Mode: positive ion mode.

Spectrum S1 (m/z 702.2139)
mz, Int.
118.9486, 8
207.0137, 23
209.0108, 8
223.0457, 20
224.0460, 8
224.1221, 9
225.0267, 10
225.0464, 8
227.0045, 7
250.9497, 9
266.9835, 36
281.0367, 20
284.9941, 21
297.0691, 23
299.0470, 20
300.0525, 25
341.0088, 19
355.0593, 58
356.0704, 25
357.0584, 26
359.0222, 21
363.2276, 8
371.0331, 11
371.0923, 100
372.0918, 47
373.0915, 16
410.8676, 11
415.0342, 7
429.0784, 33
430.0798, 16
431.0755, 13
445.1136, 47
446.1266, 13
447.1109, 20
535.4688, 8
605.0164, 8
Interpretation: Formula C25H40N3O18P ([M+H]+), rings plus double bonds: 8. No structure assigned. Elutes at 8.4 min.
Fragment ions: 207.0137: C6H7O8+ | 209.0108: C8H6N2O3P+ | 223.0457: C7H11O8+ | 225.0267: C5H10N2O6P+ | 300.0525: C14H11N3O3P+

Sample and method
Instrument: maXis
Run details: run type: blank
Study: 20200205 FecalKit LCMS Evaluation
